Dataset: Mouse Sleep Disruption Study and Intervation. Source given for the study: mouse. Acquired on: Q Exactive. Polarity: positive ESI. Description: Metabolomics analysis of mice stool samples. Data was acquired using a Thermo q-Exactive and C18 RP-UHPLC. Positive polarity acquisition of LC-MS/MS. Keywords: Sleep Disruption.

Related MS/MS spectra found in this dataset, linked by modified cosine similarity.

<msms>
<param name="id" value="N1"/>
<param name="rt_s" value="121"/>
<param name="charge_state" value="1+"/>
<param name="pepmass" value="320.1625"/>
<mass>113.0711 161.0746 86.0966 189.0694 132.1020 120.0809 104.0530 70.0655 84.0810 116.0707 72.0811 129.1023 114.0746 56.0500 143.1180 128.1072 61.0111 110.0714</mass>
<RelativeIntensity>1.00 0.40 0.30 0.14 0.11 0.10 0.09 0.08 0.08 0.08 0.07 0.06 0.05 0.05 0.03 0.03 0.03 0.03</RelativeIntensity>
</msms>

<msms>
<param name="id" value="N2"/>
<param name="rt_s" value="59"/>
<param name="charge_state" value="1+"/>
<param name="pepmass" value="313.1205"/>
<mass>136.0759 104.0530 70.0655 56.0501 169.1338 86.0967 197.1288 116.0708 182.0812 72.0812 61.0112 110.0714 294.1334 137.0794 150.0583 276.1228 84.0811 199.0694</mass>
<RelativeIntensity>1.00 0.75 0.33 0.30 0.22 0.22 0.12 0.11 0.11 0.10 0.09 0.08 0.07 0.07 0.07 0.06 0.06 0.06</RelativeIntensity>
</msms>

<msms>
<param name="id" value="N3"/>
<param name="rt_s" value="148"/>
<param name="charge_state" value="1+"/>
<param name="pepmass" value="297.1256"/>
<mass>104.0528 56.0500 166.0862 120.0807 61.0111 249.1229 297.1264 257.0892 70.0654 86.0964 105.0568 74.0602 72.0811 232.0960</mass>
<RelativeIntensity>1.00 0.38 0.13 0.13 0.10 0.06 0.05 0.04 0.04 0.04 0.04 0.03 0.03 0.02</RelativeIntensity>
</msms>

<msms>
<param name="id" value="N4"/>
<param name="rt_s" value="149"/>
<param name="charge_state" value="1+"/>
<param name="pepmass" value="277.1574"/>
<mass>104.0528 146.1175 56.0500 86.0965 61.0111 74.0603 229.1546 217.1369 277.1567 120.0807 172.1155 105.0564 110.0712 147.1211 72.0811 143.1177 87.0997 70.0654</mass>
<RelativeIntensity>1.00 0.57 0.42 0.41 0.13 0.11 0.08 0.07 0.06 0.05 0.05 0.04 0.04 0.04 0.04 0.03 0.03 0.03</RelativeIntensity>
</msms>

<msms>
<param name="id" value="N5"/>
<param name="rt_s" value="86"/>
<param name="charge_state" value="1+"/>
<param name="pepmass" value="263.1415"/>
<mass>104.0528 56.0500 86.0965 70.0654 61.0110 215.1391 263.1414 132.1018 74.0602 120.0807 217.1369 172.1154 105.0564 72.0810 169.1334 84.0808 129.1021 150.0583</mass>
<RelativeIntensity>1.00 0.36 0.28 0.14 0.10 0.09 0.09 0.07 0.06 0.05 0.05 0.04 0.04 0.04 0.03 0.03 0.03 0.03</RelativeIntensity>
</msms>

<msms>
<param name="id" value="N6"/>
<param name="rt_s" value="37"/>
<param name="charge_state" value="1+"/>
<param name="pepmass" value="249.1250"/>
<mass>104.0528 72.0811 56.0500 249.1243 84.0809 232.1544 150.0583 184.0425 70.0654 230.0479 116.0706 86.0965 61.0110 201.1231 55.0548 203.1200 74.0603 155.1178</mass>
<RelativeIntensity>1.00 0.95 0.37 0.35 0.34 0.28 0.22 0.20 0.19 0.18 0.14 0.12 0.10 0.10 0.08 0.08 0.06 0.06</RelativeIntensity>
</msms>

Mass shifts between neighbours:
N3 to N2: +15.9949, +O
N6 to N2: +63.9955, +C4O
N6 to N5: +14.0166, +CH2
N5 to N4: +14.0159, +CH2
N5 to N1: +57.0210, +C2H3NO

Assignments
N3: Peaks explained: 249.1229 C13H17N2O3+, 166.0862 C9H12NO2+, 104.0528 C4H10NS+, 70.0654 C4H8N+, 61.0111 C2H5S+, 56.0500 C3H6N+. [M+H]+ of H-Met-Phe-OH (C14H20N2O3S); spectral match. CSCCC(N)C(=O)NC(Cc1ccccc1)C(=O)O
N2: Likely formula C14H20N2O4S ([M+H]+, ion C14H21N2O4S+). Class: Carboxylic acids and derivatives.
N6: Peaks explained: 104.0528 C4H10NS+, 72.0811 C4H10N+, 56.0500 C3H6N+. C10H20N2O3S, [M+H]+: met-val or an isomer (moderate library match). CSCCC(N)C(=O)NC(C(=O)O)C(C)C
N5: Assigned ions: 104.0528 C4H10NS+, 86.0965 C5H12N+, 70.0654 C4H8N+, 56.0500 C3H6N+. The ion is C11H23N2O3S+.
N4: Level 3: related to the [M+H]+ ion of Met-Leu, CSCCC(N)C(=O)NC(CC(C)C)C(=O)O, with +CH2 (+14.0157 Da). Ion C12H25N2O3S+, neutral C12H24N2O3S. Likely change: one more CH2 (methylated form or homolog). The scaffold is a hypothesis.
N1: Likely formula C13H25N3O4S ([M+H]+, ion C13H26N3O4S+). Class: Carboxylic acids and derivatives.
